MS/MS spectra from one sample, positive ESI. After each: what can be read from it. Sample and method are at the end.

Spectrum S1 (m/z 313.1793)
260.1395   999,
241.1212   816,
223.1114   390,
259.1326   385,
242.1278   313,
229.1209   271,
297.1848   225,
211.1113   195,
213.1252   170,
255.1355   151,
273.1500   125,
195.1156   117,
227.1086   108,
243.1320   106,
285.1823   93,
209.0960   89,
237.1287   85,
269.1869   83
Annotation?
Ion formula C20H25O3+; adduct and structure open. (p = 0.94). RT = 14.0 min.
Annotated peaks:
  m/z 195.1156 C15H15+ loss of C5H10O3
  m/z 209.0960 C15H13O+ loss of C5H12O2
  m/z 211.1113 C15H15O+ loss of C5H10O2
  m/z 213.1252 C15H17O+ loss of C5H8O2
  m/z 223.1114 C16H15O+ loss of C4H10O2
  m/z 227.1086 C15H15O2+ loss of C5H10O
  m/z 229.1209 C15H17O2+ loss of C5H8O
  m/z 237.1287 C17H17O+ loss of C3H8O2
  m/z 241.1212 C16H17O2+ loss of C4H8O
  m/z 255.1355 C17H19O2+ loss of C3H6O
  m/z 259.1326 C16H19O3+ loss of C4H6
  m/z 269.1869 C19H25O+ loss of CO2
  m/z 273.1500 C17H21O3+ loss of C3H4
  m/z 285.1823 C19H25O2+ loss of CO

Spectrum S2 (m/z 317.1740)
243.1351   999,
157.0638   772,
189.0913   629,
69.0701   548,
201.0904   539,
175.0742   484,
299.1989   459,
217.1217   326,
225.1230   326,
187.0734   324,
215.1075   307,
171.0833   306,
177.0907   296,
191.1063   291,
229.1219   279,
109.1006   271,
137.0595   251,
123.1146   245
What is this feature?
Ion formula C19H25O4+; adduct and structure open. (p = 0.98). RT = 15.4 min.
Annotated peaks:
  m/z 69.0701 C5H9+
  m/z 109.1006 C8H13+
  m/z 137.0595 C8H9O2+ loss of C11H16O2
  m/z 157.0638 C11H9O+ loss of C8H16O3
  m/z 175.0742 C11H11O2+ loss of C8H14O2
  m/z 177.0907 C11H13O2+ loss of C8H12O2
  m/z 187.0734 C12H11O2+ loss of C7H14O2
  m/z 189.0913 C12H13O2+ loss of C7H12O2
  m/z 191.1063 C12H15O2+ loss of C7H10O2
  m/z 201.0904 C13H13O2+ loss of C6H12O2
  m/z 215.1075 C14H15O2+ loss of C5H10O2
  m/z 217.1217 C14H17O2+ loss of C5H8O2
  m/z 229.1219 C15H17O2+ loss of C4H8O2
  m/z 243.1351 C16H19O2+ loss of C3H6O2

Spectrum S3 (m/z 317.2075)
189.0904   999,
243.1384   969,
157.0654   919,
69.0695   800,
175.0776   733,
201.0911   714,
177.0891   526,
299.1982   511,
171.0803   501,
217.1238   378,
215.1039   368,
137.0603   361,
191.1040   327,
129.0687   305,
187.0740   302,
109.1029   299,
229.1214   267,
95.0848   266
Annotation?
Ion formula C20H29O3+; adduct and structure open. (p = 1.00). RT = 15.6 min.
Annotated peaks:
  m/z 69.0695 C5H9+
  m/z 95.0848 C7H11+
  m/z 109.1029 C8H13+
  m/z 129.0687 C10H9+ loss of C10H20O3
  m/z 137.0603 C8H9O2+ loss of C12H20O
  m/z 157.0654 C11H9O+ loss of C9H20O2
  m/z 171.0803 C12H11O+ loss of C8H18O2
  m/z 177.0891 C11H13O2+ loss of C9H16O
  m/z 187.0740 C12H11O2+ loss of C8H18O
  m/z 189.0904 C12H13O2+ loss of C8H16O
  m/z 201.0911 C13H13O2+ loss of C7H16O
  m/z 215.1039 C14H15O2+ loss of C6H14O
  m/z 217.1238 C14H17O2+ loss of C6H12O
  m/z 229.1214 C15H17O2+ loss of C5H12O
  m/z 243.1384 C16H19O2+ loss of C4H10O
  m/z 299.1982 C20H27O2+ loss of H2O

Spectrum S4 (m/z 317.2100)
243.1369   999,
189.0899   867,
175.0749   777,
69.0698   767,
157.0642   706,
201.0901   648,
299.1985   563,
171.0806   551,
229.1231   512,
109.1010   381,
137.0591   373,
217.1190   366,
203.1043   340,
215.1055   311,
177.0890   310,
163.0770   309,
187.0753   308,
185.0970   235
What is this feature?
Ion formula C20H29O3+; adduct and structure open. (p = 1.00). RT = 15.7 min.
Annotated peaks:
  m/z 69.0698 C5H9+
  m/z 109.1010 C8H13+
  m/z 137.0591 C8H9O2+ loss of C12H20O
  m/z 157.0642 C11H9O+ loss of C9H20O2
  m/z 163.0770 C10H11O2+ loss of C10H18O
  m/z 171.0806 C12H11O+ loss of C8H18O2
  m/z 175.0749 C11H11O2+ loss of C9H18O
  m/z 177.0890 C11H13O2+ loss of C9H16O
  m/z 185.0970 C13H13O+ loss of C7H16O2
  m/z 187.0753 C12H11O2+ loss of C8H18O
  m/z 189.0899 C12H13O2+ loss of C8H16O
  m/z 201.0901 C13H13O2+ loss of C7H16O
  m/z 203.1043 C13H15O2+ loss of C7H14O
  m/z 215.1055 C14H15O2+ loss of C6H14O
  m/z 229.1231 C15H17O2+ loss of C5H12O
  m/z 243.1369 C16H19O2+ loss of C4H10O
  m/z 299.1985 C20H27O2+ loss of H2O

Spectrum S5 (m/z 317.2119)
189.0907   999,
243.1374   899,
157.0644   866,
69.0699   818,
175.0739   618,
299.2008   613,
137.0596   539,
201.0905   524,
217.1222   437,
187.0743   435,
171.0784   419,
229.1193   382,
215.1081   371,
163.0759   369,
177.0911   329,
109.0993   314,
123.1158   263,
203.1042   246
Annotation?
Ion formula C20H29O3+; adduct and structure open. (p = 1.00). RT = 15.8 min.
Annotated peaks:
  m/z 69.0699 C5H9+
  m/z 109.0993 C8H13+
  m/z 123.1158 C9H15+ loss of C11H14O3
  m/z 137.0596 C8H9O2+ loss of C12H20O
  m/z 157.0644 C11H9O+ loss of C9H20O2
  m/z 163.0759 C10H11O2+ loss of C10H18O
  m/z 171.0784 C12H11O+ loss of C8H18O2
  m/z 175.0739 C11H11O2+ loss of C9H18O
  m/z 177.0911 C11H13O2+ loss of C9H16O
  m/z 187.0743 C12H11O2+ loss of C8H18O
  m/z 189.0907 C12H13O2+ loss of C8H16O
  m/z 201.0905 C13H13O2+ loss of C7H16O
  m/z 203.1042 C13H15O2+ loss of C7H14O
  m/z 215.1081 C14H15O2+ loss of C6H14O
  m/z 217.1222 C14H17O2+ loss of C6H12O
  m/z 243.1374 C16H19O2+ loss of C4H10O
  m/z 299.2008 C20H27O2+ loss of H2O

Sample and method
Source: Eremophila duttonii
Instrument: micrOTOF-Q II
Preparation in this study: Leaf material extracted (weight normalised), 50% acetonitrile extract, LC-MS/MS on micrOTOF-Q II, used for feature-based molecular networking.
Setting: eremean
Phylogenetic clade: h
Material: leaf extract
Title: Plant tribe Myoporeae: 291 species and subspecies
